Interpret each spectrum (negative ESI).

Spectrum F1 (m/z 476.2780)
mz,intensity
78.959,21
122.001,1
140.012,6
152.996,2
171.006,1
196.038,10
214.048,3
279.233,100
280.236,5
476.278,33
Level 3: LPE 18:2 | C23H44NO7P | [M-H]-. Double-bond position and branching are not determined. Collision energy 27.5.
Peak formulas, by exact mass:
  476.278 = C23H43NO7P- (precursor)
  279.233 = C18H31O2- (loss of C5H12NO5P)
  196.038 = C5H11NO5P-
  140.012 = C2H7NO4P-
  78.959 = O3P-

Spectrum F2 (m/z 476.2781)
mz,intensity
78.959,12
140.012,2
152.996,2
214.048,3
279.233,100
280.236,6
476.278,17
LPE 18:2, C23H44NO7P, [M-H]-; lysophosphatidylethanolamine by its class-specific fragments. The chain is known only by its carbons and double bonds. Collision energy 27.5.
Peak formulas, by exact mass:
  476.278 = C23H43NO7P- (precursor)
  279.233 = C18H31O2- (loss of C5H12NO5P)
  78.959 = O3P-

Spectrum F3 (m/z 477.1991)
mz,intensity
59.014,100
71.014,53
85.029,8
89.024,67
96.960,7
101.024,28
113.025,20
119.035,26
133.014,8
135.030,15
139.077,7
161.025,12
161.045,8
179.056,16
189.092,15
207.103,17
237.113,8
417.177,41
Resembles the [M-H]- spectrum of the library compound (CC(=CCC(COC1OC(CO)C(O)C(O)C1O)C(C)C(=O)O)CC1CC(C)C(=O)O1, m/z 445.2079); the precursor differs by +O2. 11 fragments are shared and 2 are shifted. Ion C21H33O12-, neutral C21H34O12. Treat the relationship as a lead only. Collision energy 27.5.
Peak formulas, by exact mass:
  133.014 = C4H5O5-
  119.035 = C4H7O4-
  113.025 = C5H5O3-
  101.024 = C4H5O3-
  89.024 = C3H5O3-
  85.029 = C4H5O2-
  71.014 = C3H3O2-
  59.014 = C2H3O2-

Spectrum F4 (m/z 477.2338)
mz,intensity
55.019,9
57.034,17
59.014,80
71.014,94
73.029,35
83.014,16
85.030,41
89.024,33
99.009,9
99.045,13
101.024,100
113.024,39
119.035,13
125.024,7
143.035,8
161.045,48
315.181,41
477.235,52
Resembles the [M+HCOO]- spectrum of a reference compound (CC1(C)C2CCC(COC3OC(COC4OCC(O)(CO)C4O)C(O)C(O)C3O)C1C2, m/z 493.2291); the precursor differs by -O. (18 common, 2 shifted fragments) Likely C21H36O9, observed as [M+HCOO]-. Most simply one oxygen fewer (a deoxy form), position undetermined. Collision energy 27.5.
Peak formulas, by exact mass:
  477.235 = C22H37O11- (precursor)
  315.181 = C16H27O6- (loss of C6H10O5)
  161.045 = C6H9O5-
  143.035 = C6H7O4-
  125.024 = C6H5O3-
  113.024 = C5H5O3-
  101.024 = C4H5O3-
  99.045 = C5H7O2-
  99.009 = C4H3O3-
  89.024 = C3H5O3-
  85.030 = C4H5O2-
  83.014 = C4H3O2-
  73.029 = C3H5O2-
  71.014 = C3H3O2-
  59.014 = C2H3O2-
  57.034 = C3H5O-
  55.019 = C3H3O-

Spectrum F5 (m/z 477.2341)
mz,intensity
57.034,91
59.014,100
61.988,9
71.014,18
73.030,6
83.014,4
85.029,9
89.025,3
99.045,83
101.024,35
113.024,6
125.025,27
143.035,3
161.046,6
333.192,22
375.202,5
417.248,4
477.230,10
Level 3: related to the [M+HCOO]- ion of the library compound, CC1(C)C2CC=C(COC3OC(COC4OCC(O)(CO)C4O)C(O)C(O)C3O)C1C2, with +H2 -O (-13.9793 Da). 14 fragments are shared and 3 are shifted. So [M+HCOO]- of C21H36O9. The link is tentative. Collision energy 27.5.
Peak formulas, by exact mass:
  477.230 = C22H37O11- (precursor)
  161.046 = C6H9O5-
  143.035 = C6H7O4-
  125.025 = C6H5O3-
  113.024 = C5H5O3-
  101.024 = C4H5O3-
  99.045 = C5H7O2-
  89.025 = C3H5O3-
  85.029 = C4H5O2-
  83.014 = C4H3O2-
  73.030 = C3H5O2-
  71.014 = C3H3O2-
  59.014 = C2H3O2-
  57.034 = C3H5O-

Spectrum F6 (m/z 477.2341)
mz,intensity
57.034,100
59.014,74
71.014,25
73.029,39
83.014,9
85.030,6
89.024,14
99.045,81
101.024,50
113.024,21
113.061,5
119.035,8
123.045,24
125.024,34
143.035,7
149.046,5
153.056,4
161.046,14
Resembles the [M+HCOO]- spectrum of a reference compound (CC1(C)C2CC=C(COC3OC(COC4OCC(O)(CO)C4O)C(O)C(O)C3O)C1C2, m/z 491.2134); the precursor differs by +H2 -O. 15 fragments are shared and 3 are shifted. So [M+HCOO]- of C21H36O9. The scaffold is a hypothesis. Collision energy 27.5.
Peak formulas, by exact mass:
  161.046 = C6H9O5-
  143.035 = C6H7O4-
  125.024 = C6H5O3-
  113.024 = C5H5O3-
  101.024 = C4H5O3-
  99.045 = C5H7O2-
  89.024 = C3H5O3-
  85.030 = C4H5O2-
  83.014 = C4H3O2-
  73.029 = C3H5O2-
  71.014 = C3H3O2-
  59.014 = C2H3O2-
  57.034 = C3H5O-

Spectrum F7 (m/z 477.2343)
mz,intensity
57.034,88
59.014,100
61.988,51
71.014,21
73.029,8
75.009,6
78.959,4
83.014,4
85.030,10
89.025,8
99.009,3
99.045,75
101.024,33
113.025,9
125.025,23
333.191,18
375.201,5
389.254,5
Composition C22H37O11-; not identified further. Likely class: Saccharolipids. Collision energy 27.5.
Peak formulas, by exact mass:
  389.254 = C20H37O7- (loss of C2O4)
  333.191 = C16H29O7- (loss of C6H8O4)
  125.025 = C6H5O3-
  113.025 = C5H5O3-
  101.024 = C4H5O3-
  99.045 = C5H7O2-
  89.025 = C3H5O3-
  85.030 = C4H5O2-
  75.009 = C2H3O3-
  73.029 = C3H5O2-
  71.014 = C3H3O2-
  59.014 = C2H3O2-
  57.034 = C3H5O-

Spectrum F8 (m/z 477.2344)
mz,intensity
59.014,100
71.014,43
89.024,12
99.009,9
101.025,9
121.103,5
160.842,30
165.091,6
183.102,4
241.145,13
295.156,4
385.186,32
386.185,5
Composition C22H37O11-; not identified further. Collision energy 27.5.
Peak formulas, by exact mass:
  385.186 = C19H29O8- (loss of C3H8O3)
  295.156 = C16H23O5- (loss of C6H14O6)
  241.145 = C13H21O4-
  183.102 = C10H15O3-
  165.091 = C10H13O2-
  121.103 = C9H13-
  101.025 = C4H5O3-
  99.009 = C4H3O3-
  89.024 = C3H5O3-
  71.014 = C3H3O2-
  59.014 = C2H3O2-

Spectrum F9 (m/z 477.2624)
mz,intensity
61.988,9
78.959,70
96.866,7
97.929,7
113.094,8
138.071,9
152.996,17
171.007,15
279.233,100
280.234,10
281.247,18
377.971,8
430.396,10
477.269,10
Ion C23H42O8P-, likely [M-H]- of C23H43O8P; structure open. Collision energy 27.5.
Peak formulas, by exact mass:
  279.233 = C18H31O2- (loss of C5H11O6P)
  171.007 = C3H8O6P-
  152.996 = C3H6O5P-
  78.959 = O3P-

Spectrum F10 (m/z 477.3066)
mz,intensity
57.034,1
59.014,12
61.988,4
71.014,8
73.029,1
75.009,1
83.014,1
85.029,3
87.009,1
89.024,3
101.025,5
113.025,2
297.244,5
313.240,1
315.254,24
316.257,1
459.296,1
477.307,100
Composition C24H45O9-; not identified further. Likely class: Fatty Acyls. Collision energy 27.5.
Peak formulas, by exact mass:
  477.307 = C24H45O9- (precursor)
  459.296 = C24H43O8- (loss of H2O)
  315.254 = C18H35O4- (loss of C6H10O5)
  297.244 = C18H33O3- (loss of C6H12O6)
  113.025 = C5H5O3-
  101.025 = C4H5O3-
  89.024 = C3H5O3-
  85.029 = C4H5O2-
  83.014 = C4H3O2-
  73.029 = C3H5O2-
  71.014 = C3H3O2-
  59.014 = C2H3O2-

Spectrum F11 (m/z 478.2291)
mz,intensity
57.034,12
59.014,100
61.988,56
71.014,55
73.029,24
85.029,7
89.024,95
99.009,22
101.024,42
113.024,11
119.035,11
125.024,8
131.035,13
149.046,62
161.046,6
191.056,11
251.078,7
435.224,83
Tentative composition C21H36NO11-. Collision energy 27.5.
Peak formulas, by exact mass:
  435.224 = C20H35O10- (loss of HNCO)
  251.078 = C9H15O8-
  191.056 = C7H11O6-
  161.046 = C6H9O5-
  149.046 = C5H9O5-
  131.035 = C5H7O4-
  125.024 = C6H5O3-
  119.035 = C4H7O4-
  113.024 = C5H5O3-
  101.024 = C4H5O3-
  99.009 = C4H3O3-
  89.024 = C3H5O3-
  85.029 = C4H5O2-
  73.029 = C3H5O2-
  71.014 = C3H3O2-
  59.014 = C2H3O2-
  57.034 = C3H5O-

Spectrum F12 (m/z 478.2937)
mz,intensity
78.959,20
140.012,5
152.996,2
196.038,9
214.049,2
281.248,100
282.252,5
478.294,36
Fragments are those of a lysophosphatidylethanolamine. Mass fits LPE 18:1, C23H46NO7P, as [M-H]-. The chain is known only by its carbons and double bonds. Collision energy 27.5.
Peak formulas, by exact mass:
  478.294 = C23H45NO7P- (precursor)
  281.248 = C18H33O2- (loss of C5H12NO5P)
  196.038 = C5H11NO5P-
  140.012 = C2H7NO4P-
  78.959 = O3P-

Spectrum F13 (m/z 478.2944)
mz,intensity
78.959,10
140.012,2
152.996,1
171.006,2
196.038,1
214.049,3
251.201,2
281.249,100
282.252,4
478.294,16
Lipid: LPE 18:1 (C23H46NO7P, [M-H]-). Collision energy 27.5.
Peak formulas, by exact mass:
  478.294 = C23H45NO7P- (precursor)
  281.249 = C18H33O2- (loss of C5H12NO5P)
  78.959 = O3P-

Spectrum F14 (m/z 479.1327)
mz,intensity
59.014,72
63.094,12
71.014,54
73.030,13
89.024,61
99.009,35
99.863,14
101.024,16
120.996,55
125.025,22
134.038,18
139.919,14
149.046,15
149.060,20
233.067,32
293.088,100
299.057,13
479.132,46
Composition C20H28ClO11-; not identified further. Collision energy 27.5.
Peak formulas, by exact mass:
  479.132 = C20H28ClO11- (precursor)
  293.088 = C11H17O9- (loss of C9H11ClO2)
  233.067 = C9H13O7-
  149.046 = C5H9O5-
  134.038 = C8H6O2-•
  125.025 = C6H5O3-
  101.024 = C4H5O3-
  99.009 = C4H3O3-
  89.024 = C3H5O3-
  73.030 = C3H5O2-
  71.014 = C3H3O2-
  59.014 = C2H3O2-
Structure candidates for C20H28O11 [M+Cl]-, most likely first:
  Makomotine A, C=Cc1ccc(OC2OC(COC3OCC(O)(CO)C3O)C(O)C(O)C2O)c(OC)c1: 16%
  Oc1ccc(C=CCOC2OC(COC3OCC(O)C(O)C3O)C(O)C(O)C2O)cc1: 7%
  CC(C(=O)OC1OC(COC2OCC(O)C(O)C2O)C(O)C(O)C1O)c1ccccc1: 4%
  not listed: 73%

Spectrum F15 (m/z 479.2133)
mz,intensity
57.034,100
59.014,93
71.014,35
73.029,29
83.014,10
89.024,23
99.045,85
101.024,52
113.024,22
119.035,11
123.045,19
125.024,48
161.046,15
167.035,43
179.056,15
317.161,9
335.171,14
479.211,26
Level 4: C21H35O12-. Collision energy 27.5.
Peak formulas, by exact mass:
  479.211 = C21H35O12- (precursor)
  335.171 = C15H27O8- (loss of C6H8O4)
  317.161 = C15H25O7- (loss of C6H10O5)
  179.056 = C6H11O6-
  167.035 = C8H7O4-
  161.046 = C6H9O5-
  125.024 = C6H5O3-
  123.045 = C7H7O2-
  119.035 = C4H7O4-
  113.024 = C5H5O3-
  101.024 = C4H5O3-
  99.045 = C5H7O2-
  89.024 = C3H5O3-
  83.014 = C4H3O2-
  73.029 = C3H5O2-
  71.014 = C3H3O2-
  59.014 = C2H3O2-
  57.034 = C3H5O-

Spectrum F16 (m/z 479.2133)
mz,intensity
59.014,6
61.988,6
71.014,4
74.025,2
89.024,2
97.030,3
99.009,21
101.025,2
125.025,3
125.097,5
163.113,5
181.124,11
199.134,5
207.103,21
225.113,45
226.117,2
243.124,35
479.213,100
Composition C21H35O12-; not identified further. Collision energy 27.5.
Peak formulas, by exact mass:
  479.213 = C21H35O12- (precursor)
  243.124 = C12H19O5-
  225.113 = C12H17O4-
  207.103 = C12H15O3-
  199.134 = C11H19O3-
  181.124 = C11H17O2-
  163.113 = C11H15O-
  125.097 = C8H13O-
  125.025 = C6H5O3-
  101.025 = C4H5O3-
  99.009 = C4H3O3-
  97.030 = C5H5O2-
  89.024 = C3H5O3-
  71.014 = C3H3O2-
  59.014 = C2H3O2-

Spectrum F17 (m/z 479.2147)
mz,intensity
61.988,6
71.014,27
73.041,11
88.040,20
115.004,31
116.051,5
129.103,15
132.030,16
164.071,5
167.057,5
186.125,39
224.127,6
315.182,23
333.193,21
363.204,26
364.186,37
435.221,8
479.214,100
Composition C22H31N4O8-; not identified further. Likely class: Polypeptides. Collision energy 27.5.
Peak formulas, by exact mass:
  479.214 = C22H31N4O8- (precursor)
  186.125 = C8H16N3O2-
  164.071 = C9H10NO2-
  132.030 = C4H6NO4-
  129.103 = C6H13N2O-
  116.051 = C8H6N-
  115.004 = C4H3O4-
  88.040 = C3H6NO2-
  73.041 = C2H5N2O-
  71.014 = C3H3O2-

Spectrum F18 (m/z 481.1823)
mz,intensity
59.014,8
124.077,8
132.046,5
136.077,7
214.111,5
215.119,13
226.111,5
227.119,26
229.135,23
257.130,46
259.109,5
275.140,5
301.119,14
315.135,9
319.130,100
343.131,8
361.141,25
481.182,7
Ion C22H29N2O10-, likely [M-H]- of C22H30N2O10; structure open. Collision energy 27.5.
Peak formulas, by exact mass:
  481.182 = C22H29N2O10- (precursor)
  361.141 = C18H21N2O6- (loss of C4H8O4)
  343.131 = C18H19N2O5- (loss of C4H10O5)
  319.130 = C16H19N2O5- (loss of C6H10O5)
  315.135 = C17H19N2O4- (loss of C5H10O6)
  301.119 = C16H17N2O4- (loss of C6H12O6)
  275.140 = C15H19N2O3-
  259.109 = C14H15N2O3-
  257.130 = C15H17N2O2-
  229.135 = C14H17N2O-
  227.119 = C14H15N2O-
  215.119 = C13H15N2O-
  136.077 = C8H10NO-
  132.046 = C8H6NO-
  124.077 = C7H10NO-
  59.014 = C2H3O2-

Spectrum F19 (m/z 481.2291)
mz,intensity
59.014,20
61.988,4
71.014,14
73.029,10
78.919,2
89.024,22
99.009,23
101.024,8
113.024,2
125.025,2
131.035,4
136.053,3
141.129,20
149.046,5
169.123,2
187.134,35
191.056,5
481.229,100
Composition C21H37O12-; not identified further. Collision energy 27.5.
Peak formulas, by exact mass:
  481.229 = C21H37O12- (precursor)
  191.056 = C7H11O6-
  187.134 = C10H19O3-
  169.123 = C10H17O2-
  149.046 = C5H9O5-
  141.129 = C9H17O-
  131.035 = C5H7O4-
  125.025 = C6H5O3-
  113.024 = C5H5O3-
  101.024 = C4H5O3-
  99.009 = C4H3O3-
  89.024 = C3H5O3-
  73.029 = C3H5O2-
  71.014 = C3H3O2-
  59.014 = C2H3O2-

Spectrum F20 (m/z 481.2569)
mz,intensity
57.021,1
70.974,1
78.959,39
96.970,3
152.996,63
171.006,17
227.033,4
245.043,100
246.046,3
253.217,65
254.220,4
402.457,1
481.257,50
Lipid: LPG 16:1 (C22H43O9P, [M-H]-). Double-bond position and branching are not determined. Collision energy 27.5.
Peak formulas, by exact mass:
  481.257 = C22H42O9P- (precursor)
  253.217 = C16H29O2-
  245.043 = C6H14O8P-
  171.006 = C3H8O6P-
  152.996 = C3H6O5P-
  78.959 = O3P-

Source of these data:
Species named by the depositors: Pinellia ternata
Instrument: Q Exactive
Study: Reference metabolome of Pinellia ternata, several tissues, redundant spectra removed
